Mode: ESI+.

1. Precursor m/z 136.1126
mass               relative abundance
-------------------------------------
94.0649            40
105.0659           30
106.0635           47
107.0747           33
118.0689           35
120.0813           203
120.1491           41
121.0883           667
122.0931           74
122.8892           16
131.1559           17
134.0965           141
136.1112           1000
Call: Composition C9H14N+; not identified further. (p = 1.00). Eluted at 12.7 min.
Annotated peaks: 94.0649 C6H8N+ loss of C3H6 | 106.0635 C7H8N+ loss of C2H6 | 120.0813 C8H10N+ loss of CH4 | 136.1112 C9H14N+ precursor

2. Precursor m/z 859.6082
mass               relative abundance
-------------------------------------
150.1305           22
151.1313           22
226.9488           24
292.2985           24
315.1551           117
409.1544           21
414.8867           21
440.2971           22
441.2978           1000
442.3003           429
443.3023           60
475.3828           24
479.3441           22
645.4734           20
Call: Composition C52H84NaO8+; not identified further. Class: Benzene and substituted derivatives. (p = 0.98). Eluted at 13.6 min.

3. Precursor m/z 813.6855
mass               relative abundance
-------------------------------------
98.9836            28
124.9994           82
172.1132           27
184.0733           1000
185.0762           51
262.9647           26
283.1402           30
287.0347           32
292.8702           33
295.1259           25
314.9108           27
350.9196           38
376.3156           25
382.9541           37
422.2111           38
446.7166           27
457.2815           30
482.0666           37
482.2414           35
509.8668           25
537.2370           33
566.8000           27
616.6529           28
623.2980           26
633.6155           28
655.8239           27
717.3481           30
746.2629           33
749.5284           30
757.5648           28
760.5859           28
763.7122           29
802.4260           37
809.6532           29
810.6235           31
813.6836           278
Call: sphingomyelin; SM 42:2;O2; C47H93N2O6P; [M+H]+. Eluted at 10.9 min.

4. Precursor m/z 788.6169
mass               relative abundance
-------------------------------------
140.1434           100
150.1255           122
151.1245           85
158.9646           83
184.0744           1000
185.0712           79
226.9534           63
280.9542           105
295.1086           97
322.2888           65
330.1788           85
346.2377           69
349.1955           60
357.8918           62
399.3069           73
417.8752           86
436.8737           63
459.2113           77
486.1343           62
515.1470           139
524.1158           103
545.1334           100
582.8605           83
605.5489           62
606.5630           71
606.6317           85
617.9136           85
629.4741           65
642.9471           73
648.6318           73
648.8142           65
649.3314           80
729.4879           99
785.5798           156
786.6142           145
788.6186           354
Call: PC 36:1, C44H86NO8P, [M+H]+; phosphatidylcholine by its class-specific fragments. Eluted at 11.8 min.
Annotated peaks: 140.1434 C9H18N+ | 150.1255 C10H16N+ | 346.2377 C21H32NO3+ | 605.5489 C39H73O4+ | 788.6186 C44H87NO8P+ precursor

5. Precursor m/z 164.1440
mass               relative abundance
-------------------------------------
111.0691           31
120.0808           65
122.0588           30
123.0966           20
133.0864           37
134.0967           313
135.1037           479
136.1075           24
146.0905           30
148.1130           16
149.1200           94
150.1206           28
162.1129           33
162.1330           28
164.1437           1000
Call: C11H18N+; most likely C11H17N as [M+H]+. No structure assigned. (p = 0.97). Eluted at 13.6 min.
Annotated peaks: 120.0808 C8H10N+ loss of C3H8 | 134.0967 C9H12N+ loss of C2H6 | 164.1437 C11H18N+ precursor

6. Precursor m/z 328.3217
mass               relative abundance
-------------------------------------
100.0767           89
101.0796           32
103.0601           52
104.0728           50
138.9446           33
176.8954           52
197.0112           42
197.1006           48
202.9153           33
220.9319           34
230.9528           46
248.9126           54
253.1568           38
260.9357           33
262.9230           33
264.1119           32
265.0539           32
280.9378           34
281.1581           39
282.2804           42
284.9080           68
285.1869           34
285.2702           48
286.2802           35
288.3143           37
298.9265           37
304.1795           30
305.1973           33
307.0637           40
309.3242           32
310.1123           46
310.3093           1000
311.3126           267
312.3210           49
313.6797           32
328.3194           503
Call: Composition C20H42NO2+; not identified further. (p = 0.94). Eluted at 9.3 min.
Annotated peaks: 100.0767 C5H10NO+ | 282.2804 C18H36NO+ loss of C2H6O | 310.3093 C20H40NO+ loss of H2O | 328.3194 C20H42NO2+ precursor

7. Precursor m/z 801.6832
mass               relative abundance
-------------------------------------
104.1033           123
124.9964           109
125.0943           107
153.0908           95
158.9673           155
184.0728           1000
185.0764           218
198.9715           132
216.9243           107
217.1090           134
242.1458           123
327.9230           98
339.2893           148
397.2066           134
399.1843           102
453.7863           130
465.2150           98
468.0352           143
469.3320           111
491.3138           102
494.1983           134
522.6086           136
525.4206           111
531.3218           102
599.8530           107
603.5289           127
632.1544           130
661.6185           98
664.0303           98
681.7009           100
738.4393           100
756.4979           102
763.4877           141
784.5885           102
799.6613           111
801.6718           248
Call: Fragments are those of a sphingomyelin. Mass fits SM 41:1;O2, C46H93N2O6P, as [M+H]+. Eluted at 12.5 min.
Annotated peaks: 124.9964 C4HN2O3+ | 125.0943 C8H13O+ | 153.0908 C9H13O2+ | 184.0728 C5H15NO4P+

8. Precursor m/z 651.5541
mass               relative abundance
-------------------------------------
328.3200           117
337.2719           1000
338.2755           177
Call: Composition C38H76NaO6+; not identified further. (p = 0.95). Eluted at 11.9 min.

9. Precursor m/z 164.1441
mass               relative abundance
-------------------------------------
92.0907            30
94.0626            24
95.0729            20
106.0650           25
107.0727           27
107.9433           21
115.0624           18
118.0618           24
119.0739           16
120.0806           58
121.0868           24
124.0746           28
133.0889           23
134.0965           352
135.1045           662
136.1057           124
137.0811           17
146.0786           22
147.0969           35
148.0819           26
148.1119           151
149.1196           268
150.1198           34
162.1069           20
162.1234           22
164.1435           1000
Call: C11H18N+; most likely C11H17N as [M+H]+. No structure assigned. (p = 0.98). Eluted at 14.1 min.
Annotated peaks: 120.0806 C8H10N+ loss of C3H8 | 134.0965 C9H12N+ loss of C2H6 | 148.1119 C10H14N+ loss of CH4 | 164.1435 C11H18N+ precursor

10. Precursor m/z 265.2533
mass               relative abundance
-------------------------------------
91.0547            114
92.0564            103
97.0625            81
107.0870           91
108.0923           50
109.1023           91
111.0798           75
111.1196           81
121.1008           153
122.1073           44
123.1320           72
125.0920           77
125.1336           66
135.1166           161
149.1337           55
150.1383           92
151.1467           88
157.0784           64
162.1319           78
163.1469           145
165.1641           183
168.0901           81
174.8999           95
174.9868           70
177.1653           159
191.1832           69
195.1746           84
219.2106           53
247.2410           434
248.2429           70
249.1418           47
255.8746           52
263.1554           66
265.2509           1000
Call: Composition C18H33O+; not identified further. (p = 1.00). Eluted at 11.9 min.
Annotated peaks: 91.0547 C7H7+ | 107.0870 C8H11+ | 109.1023 C8H13+ | 111.0798 C7H11O+ | 121.1008 C9H13+ | 125.1336 C9H17+ | 135.1166 C10H15+ | 149.1337 C11H17+ | 151.1467 C11H19+ | 163.1469 C12H19+ | 165.1641 C12H21+ | 177.1653 C13H21+ loss of C5H12O | 195.1746 C13H23O+ loss of C5H10 | 219.2106 C16H27+ loss of C2H6O | 247.2410 C18H31+ loss of H2O | 265.2509 C18H33O+ precursor

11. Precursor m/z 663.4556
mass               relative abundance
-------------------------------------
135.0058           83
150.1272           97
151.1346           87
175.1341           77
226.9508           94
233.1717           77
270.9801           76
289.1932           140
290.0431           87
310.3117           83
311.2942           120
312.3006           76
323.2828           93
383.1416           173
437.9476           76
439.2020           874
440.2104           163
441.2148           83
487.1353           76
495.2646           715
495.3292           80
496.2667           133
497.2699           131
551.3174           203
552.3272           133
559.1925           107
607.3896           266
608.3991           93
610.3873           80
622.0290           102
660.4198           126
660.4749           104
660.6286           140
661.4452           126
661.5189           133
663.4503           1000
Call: Composition C42H64O4P+; not identified further. (p = 0.96). Eluted at 13.1 min.
Possible structures for C42H63O4P [M+H]+ (probability): Tris(2,4-di-tert-butylphenyl)phosphate, CC(C)(C)c1ccc(OP(=O)(Oc2ccc(C(C)(C)C)cc2C(C)(C)C)Oc2ccc(C(C)(C)C)cc2C(C)(C)C)c(C(C)(C)C)c1, p=14% | something else, p=86%
Annotated peaks: 383.1416 C22H24O4P+ | 439.2020 C26H32O4P+ | 441.2148 C26H34O4P+ | 495.2646 C30H40O4P+ | 607.3896 C38H56O4P+ loss of C4H8 | 663.4503 C42H64O4P+ precursor

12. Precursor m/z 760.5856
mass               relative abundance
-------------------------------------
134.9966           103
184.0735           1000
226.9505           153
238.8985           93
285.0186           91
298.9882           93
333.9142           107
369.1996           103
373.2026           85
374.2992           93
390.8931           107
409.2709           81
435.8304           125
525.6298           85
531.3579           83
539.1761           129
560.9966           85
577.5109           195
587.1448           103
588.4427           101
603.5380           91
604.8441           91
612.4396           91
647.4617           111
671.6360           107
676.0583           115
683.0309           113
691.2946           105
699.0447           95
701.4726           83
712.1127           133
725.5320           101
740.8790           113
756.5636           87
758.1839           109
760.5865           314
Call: PC 34:1, C42H82NO8P, [M+H]+; phosphatidylcholine by its class-specific fragments. Eluted at 11.6 min.
Annotated peaks: 603.5380 C39H71O4+ | 647.4617 C35H68O8P+ | 760.5865 C42H83NO8P+ precursor

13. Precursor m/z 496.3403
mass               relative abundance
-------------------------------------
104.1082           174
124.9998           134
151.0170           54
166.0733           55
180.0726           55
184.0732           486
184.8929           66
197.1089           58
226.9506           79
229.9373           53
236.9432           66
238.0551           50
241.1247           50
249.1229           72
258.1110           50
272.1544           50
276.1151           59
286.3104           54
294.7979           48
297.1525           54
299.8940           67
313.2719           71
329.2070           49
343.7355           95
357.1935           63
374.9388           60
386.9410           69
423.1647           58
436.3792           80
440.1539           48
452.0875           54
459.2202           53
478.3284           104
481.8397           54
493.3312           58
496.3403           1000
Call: Level 3: LPC 16:0 | C24H50NO7P | [M+H]+. Eluted at 9.1 min.
Annotated peaks: 104.1082 C5H14NO+ | 124.9998 C2H6O4P+ | 249.1229 C11H22O4P+ | 286.3104 C18H40NO+ | 313.2719 C19H37O3+ | 329.2070 C14H34O6P+ | 478.3284 C24H49NO6P+ loss of H2O | 496.3403 C24H51NO7P+ precursor

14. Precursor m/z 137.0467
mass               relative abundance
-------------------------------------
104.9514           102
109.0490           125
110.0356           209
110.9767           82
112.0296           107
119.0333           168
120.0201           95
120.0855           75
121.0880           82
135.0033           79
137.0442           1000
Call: C5H5N4O+; most likely C5H4N4O as [M+H]+. No structure assigned. (p = 0.99). Eluted at 0.4 min.
Possible structures for C5H4N4O [M+H]+ (probability): Allopurinol, Oc1ncnc2n[nH]cc12, p=47% | something else, p=53%
Annotated peaks: 109.0490 C4H5N4+ loss of CO | 110.0356 C4H4N3O+ loss of HCN | 119.0333 C5H3N4+ loss of H2O | 137.0442 C5H5N4O+ precursor

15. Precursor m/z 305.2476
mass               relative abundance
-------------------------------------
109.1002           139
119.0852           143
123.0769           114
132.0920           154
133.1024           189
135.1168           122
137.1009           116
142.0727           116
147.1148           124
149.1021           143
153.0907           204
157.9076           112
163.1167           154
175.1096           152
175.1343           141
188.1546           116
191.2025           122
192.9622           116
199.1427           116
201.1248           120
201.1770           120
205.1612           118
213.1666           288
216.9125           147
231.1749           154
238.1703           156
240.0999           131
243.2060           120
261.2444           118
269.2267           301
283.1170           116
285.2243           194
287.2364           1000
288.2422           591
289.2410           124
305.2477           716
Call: Composition C20H33O2+; not identified further. (p = 0.99). Eluted at 10.0 min.
Annotated peaks: 109.1002 C8H13+ | 119.0852 C9H11+ | 133.1024 C10H13+ | 135.1168 C10H15+ | 147.1148 C11H15+ | 153.0907 C9H13O2+ | 175.1096 C12H15O+ | 231.1749 C16H23O+ loss of C4H10O | 269.2267 C20H29+ loss of 2 H2O | 287.2364 C20H31O+ loss of H2O | 305.2477 C20H33O2+ precursor

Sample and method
Organism or sample type: Streptococcus sobrinus
MS platform: maXis
Material: biofilm extract
Data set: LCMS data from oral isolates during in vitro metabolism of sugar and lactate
